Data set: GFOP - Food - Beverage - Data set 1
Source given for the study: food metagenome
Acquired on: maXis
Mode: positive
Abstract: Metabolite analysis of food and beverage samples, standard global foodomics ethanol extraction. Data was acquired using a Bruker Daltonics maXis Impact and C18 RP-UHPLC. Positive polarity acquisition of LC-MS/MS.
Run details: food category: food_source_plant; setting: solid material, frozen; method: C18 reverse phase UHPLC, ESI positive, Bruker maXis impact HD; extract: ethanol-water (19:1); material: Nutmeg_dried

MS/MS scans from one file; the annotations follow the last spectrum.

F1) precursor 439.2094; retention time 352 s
209.1167(62) C12H17O3+;210.1208(30);222.0747(26);231.0985(999) C12H16NaO3+;232.1012(129);239.0918(36);246.1001(50);249.1090(61) C12H18NaO4+ (C12H14O2 lost)
332.1455(36)
F2) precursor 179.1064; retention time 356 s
79.0544(112) C6H7+ (C5H8O2 lost);91.0543(478) C7H7+ (C4H8O2 lost);92.0581(73);93.0694(89) C7H9+ (C4H6O2 lost);95.0497(239) C6H7O+ (C5H8O lost);103.0538(364) C8H7+ (C3H8O2 lost);104.0613(163) C8H8+•;105.0455(268)
105.0689(393) C8H9+ (C3H6O2 lost);106.0422(90);107.0489(666) C7H7O+ (C4H8O lost);108.0561(178) C7H8O+•;115.0541(278) C9H7+ (C2H8O2 lost);117.0701(119) C9H9+ (C2H6O2 lost);119.0480(115);120.0553(79)
121.0644(767) C8H9O+ (C3H6O lost);123.0447(236) C7H7O2+ (C4H8 lost);124.0499(88);131.0488(412) C9H7O+ (C2H8O lost);132.0541(126);133.0651(320) C9H9O+ (C2H6O lost);135.0439(233) C8H7O2+ (C3H8 lost);135.0804(188) C9H11O+ (C2H4O lost)
136.0513(235) C8H8O2+•;137.0608(205);138.0659(340);147.0436(89);147.0818(368);148.0889(159) C10H12O+•;149.0601(833) C9H9O2+ (C2H6 lost);150.0615(96)
151.0753(999) C9H11O2+ (C2H4 lost);152.0792(85);163.0756(128) C10H11O2+ (CH4 lost);164.0837(260) C10H12O2+•
F3) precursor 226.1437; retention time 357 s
108.0552(24);110.0356(55);111.0430(31);119.0483(36);123.0810(28);125.0597(135) C7H9O2+ (C5H11NO lost);131.0511(27);133.0628(55)
135.0795(53) C9H11O+ (C3H9NO2 lost);147.0445(134);147.0822(63);148.0513(40);151.0741(87);152.0470(24);153.0544(999) C8H9O3+ (C4H11N lost);154.0564(63)
161.0615(52);162.0682(27);163.0745(105) C10H11O2+ (C2H9NO lost);165.0551(46);167.0713(31);168.0778(730) C9H12O3+•;169.0825(51);178.0982(110) C11H14O2+•
179.0699(154);179.1047(38);181.0829(30);193.0879(26);194.0936(308) C11H14O3+•;207.0538(28);209.1170(95) C12H17O3+ (NH3 lost)
F4) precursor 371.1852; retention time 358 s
107.0496(159) C7H7O+;121.0639(88) C8H9O+;131.0493(147) C9H7O+;137.0592(306) C8H9O2+;143.0861(246) C11H11+;151.0755(808) C9H11O2+;152.0796(101);154.0620(130) C8H10O3+•
162.0668(97);163.0754(347) C10H11O2+;164.0819(155);165.0546(112) C9H9O3+;165.0904(195) C10H13O2+;166.0607(108);167.0700(132) C9H11O3+;171.0801(385) C12H11O+
172.0851(90);179.0700(127) C10H11O3+ (C12H16O2 lost);180.0760(108);181.0488(95) C9H9O4+ (C13H18O lost);181.0862(611) C10H13O3+ (C12H14O2 lost);188.0830(424) C12H12O2+•;189.0884(86);195.1015(532) C11H15O3+ (C11H12O2 lost)
201.0906(91) C13H13O2+ (C9H14O3 lost);203.1067(999) C13H15O2+ (C9H12O3 lost);204.1092(121);209.0816(128) C11H13O4+ (C11H14O lost);210.0890(185) C11H14O4+•;255.0992(117);269.1186(79);283.0984(159)
299.1285(84) C18H19O4+ (C4H8O lost);315.1218(304) C18H19O5+ (C4H8 lost);327.1226(138) C19H19O5+ (C3H8 lost);330.1433(88)
F5) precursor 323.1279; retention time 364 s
91.0549(63) C7H7+;103.0547(335) C8H7+;105.0693(296) C8H9+;107.0489(999) C7H7O+;115.0541(190) C9H7+;131.0488(253) C9H7O+ (C11H12O3 lost);133.0645(496) C9H9O+ (C11H10O3 lost);135.0446(178)
135.0799(380) C9H11O+ (C11H8O3 lost);137.0593(146) C8H9O2+ (C12H10O2 lost);141.0692(122);143.0600(57);143.0843(57);145.0712(90);147.0450(69);149.0592(279) C9H9O2+ (C11H10O2 lost)
151.0751(55) C9H11O2+ (C11H8O2 lost);158.0727(75);161.0592(514) C10H9O2+ (C10H10O2 lost);162.0658(142);163.0749(868) C10H11O2+ (C10H8O2 lost);164.0829(575) C10H12O2+•;169.0624(88);171.0808(55) C12H11O+ (C8H8O3 lost)
173.0956(64);175.0746(148) C11H11O2+ (C9H8O2 lost);186.0680(246);188.0831(106) C12H12O2+•;201.0910(135);203.1050(129);205.1016(107);218.0734(61)
233.0956(228);261.0905(93);263.1073(93) C18H15O2+ (C2H4O2 lost);276.0772(70)
F6) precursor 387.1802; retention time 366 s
103.0541(32);105.0698(102) C8H9+;118.0409(124) C8H6O+•;121.0645(31);124.0513(71);131.0492(32);133.0646(300) C9H9O+;134.0701(49)
135.0796(67) C9H11O+;137.0593(31);148.0513(43);150.0673(151) C9H10O2+•;151.0746(73) C9H11O2+;161.0597(83) C10H9O2+;163.0747(59) C10H11O2+;165.0910(320) C10H13O2+
167.0703(91) C9H11O3+;177.0539(41) C10H9O3+;179.0696(44) C10H11O3+;181.0858(33);191.0701(73) C11H11O3+ (C11H16O3 lost);193.0858(999) C11H13O3+ (C11H14O3 lost);194.0923(334);195.0957(38)
278.0931(42);293.1176(48) C19H17O3+ (C3H10O3 lost);310.1196(31);321.1124(31);323.0915(37);325.1431(49) C20H21O4+ (C2H6O2 lost);339.1219(54) C20H19O5+ (C2H8O lost);353.1382(57) C21H21O5+ (CH6O lost)
354.1451(32);355.1180(72);370.1410(52);385.1653(81)
F7) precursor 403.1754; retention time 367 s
103.0549(30) C8H7+;105.0697(101) C8H9+;118.0409(110) C8H6O+•;121.0641(55) C8H9O+;124.0516(66);133.0644(313) C9H9O+;134.0703(52);135.0797(60) C9H11O+
137.0593(34) C8H9O2+;149.0597(57) C9H9O2+;150.0667(121) C9H10O2+•;151.0742(62);154.0623(105);161.0596(241) C10H9O2+;162.0640(32);163.0751(43) C10H11O2+
165.0905(283) C10H13O2+;166.0617(44);166.0945(32);167.0695(81) C9H11O3+;173.0957(29);177.0538(47) C10H9O3+;179.0703(67) C10H11O3+;181.0508(71)
181.0854(413);182.0889(46);192.0783(30);193.0857(999) C11H13O3+;194.0910(166);195.0996(52);209.0809(107) C11H13O4+ (C11H14O3 lost);210.0883(212) C11H14O4+•
216.1139(97);221.1173(47);232.1095(29);247.1326(47)
F8) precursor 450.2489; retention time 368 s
105.0715(45);118.0423(27);133.0652(100) C9H9O+;137.0602(23);150.0672(37);151.0751(25);163.0777(20);165.0908(121) C10H13O2+
166.0948(21);193.0859(999) C11H13O3+;194.0896(178);195.0990(21)
F9) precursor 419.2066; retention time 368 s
107.0489(83) C7H7O+;123.0437(116) C7H7O2+;135.0797(64) C9H11O+;137.0593(63) C8H9O2+;138.0672(70);145.1006(82) C11H13+;154.0623(126) C8H10O3+•;155.0698(107) C8H11O3+
158.0726(79);163.0748(133) C10H11O2+;165.0910(65) C10H13O2+;166.0623(95);167.0701(988) C9H11O3+;168.0742(119);169.0854(276) C9H13O3+;173.0959(318) C12H13O+
178.0986(69);181.0497(359) C9H9O4+;181.0859(999) C10H13O3+;182.0892(110);183.0648(117) C9H11O4+;193.0860(311) C11H13O3+;194.0927(145) C11H14O3+•;195.0652(373) C10H11O4+
195.1012(399) C11H15O3+;197.0804(109) C10H13O4+;201.0908(378) C13H13O2+;209.1172(240) C12H17O3+;216.1143(535) C14H16O2+•;217.1192(113);219.1015(78) C13H15O3+;232.1091(159) C14H16O3+•
233.1165(131) C14H17O3+ (C9H14O4 lost);247.1328(297) C15H19O3+ (C8H12O4 lost);251.1276(135) C14H19O4+ (C9H12O3 lost);265.1434(170) C15H21O4+ (C8H10O3 lost)
F10) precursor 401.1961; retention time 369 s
105.0702(44);107.0489(52) C7H7O+;118.0409(46);121.0644(79) C8H9O+;124.0508(40);133.0645(172) C9H9O+;135.0816(44);145.1009(53) C11H13+
149.0592(64) C9H9O2+;150.0665(76);154.0628(61);158.0727(49);161.0594(111);165.0907(148);166.0625(160) C9H10O3+•;167.0701(403) C9H11O3+
173.0958(241) C12H13O+;179.0700(38);180.0776(53);181.0520(60);181.0859(999) C10H13O3+;182.0896(117);193.0857(559);194.0911(88)
195.1009(289) C11H15O3+;201.0905(277) C13H13O2+;202.0961(46);209.0807(44);210.0880(112);216.1143(759) C14H16O2+•;217.0844(86);217.1183(139)
232.1088(214) C14H16O3+•;233.1162(100) C14H17O3+ (C9H12O3 lost);247.1326(352) C15H19O3+ (C8H10O3 lost);248.1351(67)
F11) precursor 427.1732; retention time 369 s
105.0694(35);124.0524(33);133.0651(38);135.0785(22);137.0580(21);150.0692(21);158.0718(34);163.0737(32)
165.0903(39);173.0969(97) C12H13O+;176.0449(56);192.0778(63);193.0856(169) C11H13O3+;194.0900(54);195.0939(27);201.0528(113) C10H10NaO3+
201.0904(65) C13H13O2+;202.0581(22);203.0677(42) C10H12NaO3+;216.0755(999) C11H13NaO3+•;217.0795(135);221.1174(100) C13H17O3+;233.0821(28);233.1175(60) C14H17O3+ (C8H11NaO4 lost)
234.0867(40);234.1240(75);427.1740(344) precursor
F12) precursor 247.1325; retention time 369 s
103.0540(134) C8H7+ (C7H12O3 lost);129.0686(56);130.0773(29);131.0496(58) C9H7O+ (C6H12O2 lost);133.0653(46) C9H9O+ (C6H10O2 lost);143.0858(57) C11H11+ (C4H8O3 lost);145.1004(85) C11H13+ (C4H6O3 lost);158.0723(149) C11H10O+•
159.0788(41);167.0710(51) C9H11O3+ (C6H8 lost);171.0807(97) C12H11O+ (C3H8O2 lost);172.0872(36);173.0960(571) C12H13O+ (C3H6O2 lost);174.0651(50);174.0982(82);185.0609(43)
186.1034(31);187.0726(66);187.1115(73) C13H15O+ (C2H4O2 lost);188.0800(31);189.0900(296) C12H13O2+ (C3H6O lost);190.0923(30);193.0798(57);200.0813(35)
201.0903(804) C13H13O2+ (C2H6O lost);202.0983(183) C13H14O2+•;203.1075(48);216.1146(999) C14H16O2+•;217.0844(303);217.1185(146);218.0886(63);223.0313(30)
232.1101(137) C14H16O3+•;236.0351(49);241.0416(27);247.1327(27) precursor
F13) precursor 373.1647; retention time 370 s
91.0541(24) C7H7+;103.0542(24) C8H7+;105.0697(80) C8H9+;118.0411(115) C8H6O+•;119.0483(66) C8H7O+;124.0517(82);133.0645(260) C9H9O+;134.0701(48)
135.0799(58) C9H11O+;137.0596(39) C8H9O2+;147.0439(98);149.0594(32) C9H9O2+;150.0674(141) C9H10O2+•;151.0392(68);151.0750(376) C9H11O2+;152.0784(34)
161.0596(68) C10H9O2+;163.0750(40) C10H11O2+;165.0908(306) C10H13O2+;166.0943(29);179.0702(48) C10H11O3+ (C11H14O3 lost);180.0778(85);193.0858(999) C11H13O3+ (C10H12O3 lost);194.0913(172)
195.0956(20)
F14) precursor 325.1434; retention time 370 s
137.0595(241) C8H9O2+ (C12H12O2 lost);151.0757(64) C9H11O2+ (C11H10O2 lost);201.0914(55) C13H13O2+ (C7H8O2 lost);202.0988(80);205.1009(83) C16H13+ (C4H8O4 lost);218.0716(47);233.0957(309) C17H13O+ (C3H8O3 lost);234.1008(72)
235.0751(94) C16H11O2+ (C4H10O2 lost);247.0756(45) C17H11O2+ (C3H10O2 lost);247.1118(56) C18H15O+ (C2H6O3 lost);248.0821(48);249.0894(57);250.0983(155) C17H14O2+•;251.1051(53);261.0906(236) C18H13O2+ (C2H8O2 lost)
262.0969(96);263.0697(141) C17H11O3+ (C3H10O lost);264.0769(54);265.0882(55);265.1218(345) C18H17O2+ (C2H4O2 lost);266.1256(65);267.1012(223) C17H15O3+ (C3H6O lost);275.1065(104) C19H15O2+ (CH6O2 lost)
277.0850(93) C18H13O3+ (C2H8O lost);278.0934(362) C18H14O3+•;279.1000(207);281.0803(52) C17H13O4+ (C3H8 lost);292.1085(47);293.1168(565) C19H17O3+ (CH4O lost);294.1227(222);295.0964(644) C18H15O4+ (C2H6 lost)
296.1013(167);310.1198(999) C19H18O4+•;311.1235(202);325.1435(422) precursor
F15) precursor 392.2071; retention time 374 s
105.0698(48) C8H9+;118.0409(62);124.0517(36);133.0645(157) C9H9O+;134.0698(28);135.0797(34) C9H11O+;137.0590(108) C8H9O2+;138.0639(41)
147.0438(23) C9H7O2+;150.0677(75);151.0389(49);151.0748(60) C9H11O2+;153.0539(25);154.0616(29);161.0602(40) C10H9O2+;163.0747(38) C10H11O2+
164.0827(30);165.0908(220) C10H13O2+;166.0625(28);166.0950(26);169.0861(34);181.0861(100) C10H13O3+;182.0890(39);188.0828(20)
193.0858(999) C11H13O3+ (C10H17NO3 lost);194.0901(135);195.0992(49);203.1060(43);204.1106(30);209.1175(31);216.0756(26);221.1166(21)
F16) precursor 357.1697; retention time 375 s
103.0543(69) C8H7+;105.0699(125) C8H9+;107.0492(22) C7H7O+ hydroxybenzyl;118.0412(191) C8H6O+•;119.0474(35);120.0562(25);121.0642(30) C8H9O+;122.0721(32)
124.0517(100);131.0491(46) C9H7O+;133.0645(391) C9H9O+;134.0706(79);135.0441(31) C8H7O2+;135.0798(93) C9H11O+;137.0593(64) C8H9O2+;147.0436(60) C9H7O2+
149.0593(34) C9H9O2+;150.0673(226) C9H10O2+•;151.0746(107) C9H11O2+;161.0596(89) C10H9O2+ (C11H16O3 lost);163.0753(44) C10H11O2+ (C11H14O3 lost);164.0827(61);165.0909(425) C10H13O2+ (C11H12O3 lost);166.0942(37)
193.0859(999) C11H13O3+ (C10H12O2 lost);194.0892(97)
F17) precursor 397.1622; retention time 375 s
201.0526(115) C10H10NaO3+ (C11H16O3 lost);216.0757(999) C11H13NaO3+•;217.0792(134);234.0850(29);397.1627(208) precursor
F18) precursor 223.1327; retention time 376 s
79.0539(36);91.0532(80) C7H7+ (C6H12O3 lost);93.0696(60) C7H9+ (C6H10O3 lost);95.0507(52);103.0547(46) C8H7+ (C5H12O3 lost);105.0449(84);107.0486(59) C7H7O+ (C6H12O2 lost);107.0861(43) C8H11+ (C5H8O3 lost)
115.0536(53) C9H7+ (C4H12O3 lost);117.0675(51);119.0493(181) C8H7O+ (C5H12O2 lost);120.0553(102);121.0640(253) C8H9O+ (C5H10O2 lost);125.0596(34);128.0618(64);135.0443(80) C8H7O2+ (C5H12O lost)
135.0792(37);137.0598(216) C8H9O2+ (C5H10O lost);143.0858(80) C11H11+ (C2H8O3 lost);144.0569(36);145.0651(103) C10H9O+ (C3H10O2 lost);148.0525(284) C9H8O2+•;149.0580(107);151.0745(52) C9H11O2+ (C4H8O lost)
153.0544(70) C8H9O3+ (C5H10 lost);161.0602(42) C10H9O2+ (C3H10O lost);162.0663(72);165.0544(57) C9H9O3+ (C4H10 lost);168.0777(49);171.0788(36);177.1264(118) C12H17O+ (CH2O2 lost);181.1224(52) C11H17O2+ (C2H2O lost)
188.0828(90);203.1065(80);205.1213(999) C13H17O2+ (H2O lost);206.1257(106)

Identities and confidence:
F1 (439.2094): Ion formula C24H32NaO6+; adduct and structure open.
F2 (179.1064): Ion formula C11H15O2+; adduct and structure open.
F3 (226.1437): Ion formula C12H20NO3+; adduct and structure open.
F4 (371.1852): Likely formula C22H26O5 ([M+H]+, ion C22H27O5+).
Chance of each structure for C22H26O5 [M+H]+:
12% CC=Cc1cc2c(cc1OC)OC(c1cc(OC)c(OC)c(OC)c1)C2C
12% C=CCc1cc(OC)c2c(c1)C(C)C(c1cc(OC)c(OC)c(OC)c1)O2 (in silico)
76% something else
F5 (323.1279): Level 3: related to the [M+H-H2O]+ ion of 4-[(1S,2S)-1-hydroxy-2-[2-methoxy-4-[(E)-prop-1-enyl]phenoxy]propyl]-2-methoxyphenol, CC=Cc1ccc(OC(C)C(O)c2ccc(O)c(OC)c2)c(OC)c1, with -H4 (-4.0313 Da). (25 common, 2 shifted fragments) That gives C20H19O4+. Treat the relationship as a lead only.
F6 (387.1802): Ion formula C22H27O6+; adduct and structure open.
F7 (403.1754): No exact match. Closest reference: 2-(4-Allyl-2,6-dimethoxyphenoxy)-1-(3,4,5-trimethoxyphenyl)-1-propanol, C=CCc1cc(OC)c(OC(C)C(O)c2cc(OC)c(OC)c(OC)c2)c(OC)c1 ([M+H-H2O]+ 401.1959), shifted by +1.9793 (+O -CH2). 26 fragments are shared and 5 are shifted. That gives C22H27O7+. Treat the relationship as a lead only.
F8 (450.2489): Likely formula C24H32O7 ([M+NH4]+, ion C24H36NO7+).
Chance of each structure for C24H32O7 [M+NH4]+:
12% C=CCc1cc(OC)c(OC(C)C(OC)c2cc(OC)c(OC)c(OC)c2)c(OC)c1 (in silico)
3% C=CCc1cc(OC)c(OC(C)C(OCC)c2cc(OC)c(O)c(OC)c2)c(OC)c1 (in silico)
85% something else
F9 (419.2066): Likely formula C23H30O7 ([M+H]+, ion C23H31O7+). Class: Furanoid lignans.
Chance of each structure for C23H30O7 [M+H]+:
43% COc1cc(C2OC(c3cc(OC)c(OC)c(OC)c3)C(C)C2C)cc(OC)c1O
13% COc1cc(C2OC(c3cc(OC)c(OC)c(OC)c3)C(C)C2C)cc(O)c1OC
44% something else
F10 (401.1961): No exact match. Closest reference: 3,4-dimethyl-2,5-bis(3,4,5-trimethoxyphenyl)oxolane, COc1cc(C2OC(c3cc(OC)c(OC)c(OC)c3)C(C)C2C)cc(OC)c1OC ([M+H-H2O]+ 415.2115), shifted by -14.0157 (-CH2). (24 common, 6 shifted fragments) That gives C23H29O6+. The link is tentative.
F11 (427.1732): Likely formula C22H28O7 ([M+Na]+, ion C22H28NaO7+).
F12 (247.1325): Ion formula C15H19O3+; adduct and structure open. Class: Naphthalenes. May be an in-source fragment of F9.
F13 (373.1647): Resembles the [M+H-H2O]+ spectrum of 2-(4-Allyl-2,6-dimethoxyphenoxy)-1-(3,4,5-trimethoxyphenyl)-1-propanol (C=CCc1cc(OC)c(OC(C)C(O)c2cc(OC)c(OC)c(OC)c2)c(OC)c1, m/z 401.1959); the precursor differs by -C2H4. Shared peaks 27, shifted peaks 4. Ion formula C21H25O6+. Treat the relationship as a lead only.
F14 (325.1434): Ion formula C20H21O4+; adduct and structure open.
F15 (392.2071): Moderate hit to 4-[2-(2,6-dimethoxy-4-prop-2-enylphenoxy)-1-hydroxypropyl]-2-methoxyphenol, C=CCc1cc(OC)c(OC(C)C(O)c2ccc(O)c(OC)c2)c(OC)c1; C21H26O6 as [M+NH4]+. The formula is firmer than the structure. Belongs to Lignans, neolignans and related compounds.
F16 (357.1697): Neutral formula C21H26O6 ([M+H-H2O]+); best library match 4-[2-(2,6-dimethoxy-4-prop-2-enylphenoxy)-1-hydroxypropyl]-2-methoxyphenol, SMILES C=CCc1cc(OC)c(OC(C)C(O)c2ccc(O)c(OC)c2)c(OC)c1. Compound class: Lignans, neolignans and related compounds.
F17 (397.1622): C21H26O6, seen as [M+Na]+. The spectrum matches 4-[2-(2,6-dimethoxy-4-prop-2-enylphenoxy)-1-hydroxypropyl]-2-methoxyphenol, C=CCc1cc(OC)c(OC(C)C(O)c2ccc(O)c(OC)c2)c(OC)c1 (MSI level 2). Class: Lignans, neolignans and related compounds.
F18 (223.1327): Likely formula C13H18O3 ([M+H]+, ion C13H19O3+).
Chance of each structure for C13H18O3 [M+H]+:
4% 1-(2,6-dihydroxy-4-pentylphenyl)ethanone, CCCCCc1cc(O)c(C(C)=O)c(O)c1
4% 2-hydroxy-3-methyl-5-(3-methylbutyl)benzoic acid, Cc1cc(CCC(C)C)cc(C(=O)O)c1O
3% 1-(2,4-dihydroxy-3-pentylphenyl)ethanone, CCCCCc1c(O)ccc(C(C)=O)c1O
89% something else
